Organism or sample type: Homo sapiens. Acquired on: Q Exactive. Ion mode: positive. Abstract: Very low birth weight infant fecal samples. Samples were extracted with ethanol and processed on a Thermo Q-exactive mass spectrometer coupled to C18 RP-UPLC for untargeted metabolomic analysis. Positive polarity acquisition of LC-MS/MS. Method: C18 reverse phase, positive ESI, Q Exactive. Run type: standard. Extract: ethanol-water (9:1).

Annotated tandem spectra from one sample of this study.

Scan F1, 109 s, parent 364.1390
178.0862|27 (C10H12NO2+)
188.1071|39 (C12H14NO+)
228.0656|49 (C13H10NO3+)
246.0757|20 (C13H12NO4+)
256.0966|44 (C15H14NO3+)
274.1072|41 (C15H16NO4+ loss of C3H6O3)
318.0969|100 (C16H16NO6+ loss of C2H6O)
335.0481|20
336.1078|26 (C16H18NO7+ loss of C2H4)
353.0591|62
ID: C18H22NO7+; most likely C18H21NO7 as [M+H]+. No structure assigned.

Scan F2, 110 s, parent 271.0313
65.0389|1 (C5H5+)
68.0498|2
92.0494|21 (C6H6N+)
108.0444|33 (C6H6NO+)
109.0477|2
110.0600|2 (C6H8NO+)
116.0277|3 (C3H6N3S+)
156.0114|100 (C6H6NO2S+)
157.0150|7
271.0315|10 (C9H11N4O2S2+ precursor)
ID: [M+H]+, C9H10N4O2S2, Cc1nnc(NS(=O)(=O)c2ccc(N)cc2)s1, sulfamethizole [level 2]

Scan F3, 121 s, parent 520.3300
89.0597|100 (C4H9O2+)
131.0698|6 (C6H11O3+)
133.0859|68 (C6H13O3+)
177.1116|13 (C8H17O4+)
390.7095|7
406.2951|8
ID: C22H46O12, seen as [M+NH4]+; assigned to undecaethylene glycol, OCCOCCOCCOCCOCCOCCOCCOCCOCCOCCOCCO. Likely class: Organooxygen compounds.
Candidates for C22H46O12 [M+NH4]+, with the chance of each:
- undecaethylene glycol, OCCOCCOCCOCCOCCOCCOCCOCCOCCOCCOCCO (95%)
- not listed (5%)

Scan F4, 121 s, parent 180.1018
108.0807|1 (C7H10N+ loss of C3H4O2)
134.0963|1 (C9H12N+ loss of CH2O2)
136.1120|1 (C9H14N+ loss of CO2)
162.0913|12 (C10H12NO+ loss of H2O)
163.0949|1
180.1018|100 (C10H14NO2+ precursor)
ID: C10H14NO2+; most likely C10H13NO2 as [M+H]+. No structure assigned.

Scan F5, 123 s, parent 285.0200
68.0498|2 (C4H6N+)
92.0494|21 (C6H6N+)
93.0527|1
108.0443|33 (C6H6NO+)
109.0477|2
110.0601|2 (C6H8NO+)
130.0166|3 (C4H5ClN3+)
156.0113|100 (C6H6NO2S+)
157.0149|7
285.0202|13 (C10H10ClN4O2S+ precursor)
ID: [M+H]+ of Sulfachloropyridazine (C10H9ClN4O2S); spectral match. Nc1ccc(S(=O)(=O)Nc2ccc(Cl)nn2)cc1 The spectrum does not separate it from Sulfaclozine (Nc1ccc(S(=O)(=O)Nc2cncc(Cl)n2)cc1).

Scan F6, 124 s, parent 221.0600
107.0603|1
108.0682|4
159.0797|1
169.0634|1
170.0712|1
185.0822|14 (C10H9N4+ loss of HCl)
186.0900|40 (C10H10N4+•)
187.0936|5
221.0590|100 (C10H10ClN4+ precursor)
ID: C10H10ClN4+; most likely C10H9ClN4 as [M+H]+. No structure assigned.
Candidates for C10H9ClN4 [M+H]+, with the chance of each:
- 4-N-(6-chloropyridazin-3-yl)benzene-1,4-diamine, Nc1ccc(Nc2ccc(Cl)nn2)cc1 (25%)
- 4-N-(5-chloropyrimidin-2-yl)benzene-1,4-diamine, Nc1ccc(Nc2ncc(Cl)cn2)cc1 (4%)
- Nc1ccc(Nc2nccc(Cl)n2)cc1 (in silico) (3%)
- not listed (68%)

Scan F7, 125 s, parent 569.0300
68.0498|3
92.0493|8 (C6H6N+)
108.0444|18 (C6H6NO+)
110.0603|1
130.0168|3
156.0114|100
157.0151|7
285.0204|66
286.0226|8
ID: The ion is C20H19Cl2N8O4S2+. Likely class: Benzene and substituted derivatives.

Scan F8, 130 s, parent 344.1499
105.0335|82 (C7H5O+)
106.0369|11
163.0754|100 (C10H11O2+)
164.0786|17
240.1030|8 (C15H14NO2+)
266.0810|24 (C16H12NO3+ loss of C3H10O2)
298.1067|39 (C17H16NO4+ loss of C2H6O)
299.1113|6
312.1224|31 (C18H18NO4+ loss of CH4O)
344.1496|45 (C19H22NO5+ precursor)
ID: C19H22NO5+; most likely C19H21NO5 as [M+H]+. No structure assigned.

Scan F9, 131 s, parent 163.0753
57.0704|3
80.9453|6
84.9598|4
89.0598|3
105.0335|100 (C7H5O+ loss of C3H6O)
106.0369|7
116.9662|14
139.9822|33
140.9820|3
163.0755|25 (C10H11O2+ precursor)
ID: The ion is C10H11O2+.
Candidates, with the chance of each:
- Benzoylacetone, CC(=O)CC(=O)c1ccccc1 as [M+H]+ (30%)
- 2-hydroxypropyl benzoate, CC(O)COC(=O)c1ccccc1 as [M+H-H2O]+ (4%)
- not listed (66%)

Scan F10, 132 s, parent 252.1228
148.1123|5 (C10H14N+)
174.0914|16 (C11H12NO+ loss of C2H6O3)
176.1070|78 (C11H14NO+ loss of C2H4O3)
177.1105|10
178.0863|45 (C10H12NO2+ loss of C3H6O2)
179.0900|5
192.1017|11 (C11H14NO2+ loss of C2H4O2)
208.1336|17 (C12H18NO2+ loss of CO2)
234.1122|7 (C13H16NO3+ loss of H2O)
252.1230|100 (C13H18NO4+ precursor)
ID: C13H18NO4+; most likely C13H17NO4 as [M+H]+. No structure assigned.
Candidates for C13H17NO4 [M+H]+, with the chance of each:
- C=CC1=CC(C(C)(C)C(=O)O)C=CN1C(=O)OC (5%)
- COC(=O)c1c(C=C(C)C(=O)O)c(C)n(C)c1C (5%)
- not listed (90%)

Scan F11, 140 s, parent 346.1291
80.9480|32
90.9766|4
105.0338|5 (C7H5O+)
149.0600|5 (C9H9O2+)
232.9293|5
243.0746|4
300.0860|100 (C16H14NO5+ loss of C2H6O)
301.0904|19
318.0974|88 (C16H16NO6+ loss of C2H4)
319.1015|14
ID: C18H20NO6+; most likely C18H19NO6 as [M+H]+. No structure assigned.

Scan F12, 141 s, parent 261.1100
59.0496|33 (C3H7O+)
84.9598|2
87.0438|2
90.9766|8
101.0597|100 (C5H9O2+)
151.0758|2
191.1089|2
218.1172|7
237.9078|2
261.1089|37 (C13H18NaO4+ precursor)
ID: C13H18NaO4+; most likely C13H18O4 as [M+Na]+. No structure assigned. Another ion of the same compound would help confirm this.

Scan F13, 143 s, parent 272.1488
59.0496|7 (C3H7O+)
84.9598|3
95.0856|3
97.1012|3
101.0598|62 (C5H9O2+)
124.0757|7 (C7H10NO+)
156.0110|13
240.1231|100 (C12H18NO4+ loss of CH4O)
241.1265|14
272.1497|8 (C13H22NO5+ precursor)
ID: C13H22NO5+; most likely C13H21NO5 as [M+H]+. No structure assigned.
Candidates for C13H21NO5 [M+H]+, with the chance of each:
- C=CC(=O)N(CCCC(=O)OC)CCCC(=O)OC (10%)
- not listed (90%)

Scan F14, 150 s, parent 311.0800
92.0495|21 (C6H6N+)
108.0444|34 (C6H6NO+)
155.0690|5
156.0114|66 (C6H6NO2S+)
156.0768|79 (C6H10N3O2+)
157.0150|4
157.0809|5
218.0232|13 (C6H8N3O4S+ loss of C6H7N)
245.1031|17 (C12H13N4O2+ loss of H2O2S)
311.0802|100 (C12H15N4O4S+ precursor)
ID: Neutral formula C12H14N4O4S ([M+H]+); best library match Sulfadimethoxine, SMILES COc1cc(NS(=O)(=O)c2ccc(N)cc2)nc(OC)n1. Ambiguous: Sulfadoxine (COc1ncnc(NS(=O)(=O)c2ccc(N)cc2)c1OC) fits too. Compound class: Benzene and substituted derivatives.

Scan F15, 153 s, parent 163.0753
80.9452|3
84.9598|3
95.0492|2
105.0335|100 (C7H5O+ loss of C3H6O)
106.0368|8
116.0703|1
116.9661|6
139.9821|20
140.9824|1
163.0754|26 (C10H11O2+ precursor)
ID: The ion is C10H11O2+. Possibly formed in the source.

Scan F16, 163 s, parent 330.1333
80.9479|1
284.0912|100 (C16H14NO4+ loss of C2H6O)
285.0941|22
302.1016|56 (C16H16NO5+ loss of C2H4)
303.1050|12
330.1337|1 (C18H20NO5+ precursor)
ID: C18H20NO5+; most likely C18H19NO5 as [M+H]+. No structure assigned.

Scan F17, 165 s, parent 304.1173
187.0992|2
215.0943|8
216.1020|16 (C13H14NO2+ loss of C3H4O3)
217.1051|2
244.0966|11 (C14H14NO3+ loss of C2H4O2)
245.1010|2
256.0968|4 (C15H14NO3+ loss of CH4O2)
258.1122|100 (C15H16NO3+ loss of CH2O2)
259.1154|18
304.1173|99 (C16H18NO5+ precursor)
ID: C16H18NO5+; most likely C16H17NO5 as [M+H]+. No structure assigned.

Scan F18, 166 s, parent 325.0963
58.0656|5
92.0495|12 (C6H6N+)
108.0445|30 (C6H6NO+)
142.0613|41 (C5H8N3O2+)
156.0114|100 (C6H6NO2S+)
157.0148|7
170.0924|29 (C7H12N3O2+)
231.0876|6
297.0645|20
325.0962|90 (C13H17N4O4S+ precursor)
ID: Level 3: related to the [M+H]+ ion of sulfacytine, CCn1ccc(NS(=O)(=O)c2ccc(N)cc2)nc1=O, with +CH2O (+30.0106 Da). So [M+H]+ of C13H16N4O4S. Treat the relationship as a lead only.

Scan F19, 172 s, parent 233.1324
91.0542|50 (C7H7+)
92.0574|4
105.0699|28 (C8H9+)
117.0698|20 (C9H9+)
155.0856|9 (C12H11+ loss of C6H6)
191.0855|14 (C15H11+ loss of C3H6)
204.0932|5
205.1010|12 (C16H13+ loss of C2H4)
218.1092|14 (C17H14+•)
233.1325|100 (C18H17+ precursor)
ID: The ion is C18H17+.

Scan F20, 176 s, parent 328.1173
282.0754|14 (C16H12NO4+ loss of C2H6O)
283.0787|3
300.0860|100 (C16H14NO5+ loss of C2H4)
301.0893|18
328.1177|2 (C18H18NO5+ precursor)
ID: C18H18NO5+; most likely C18H17NO5 as [M+H]+. No structure assigned.
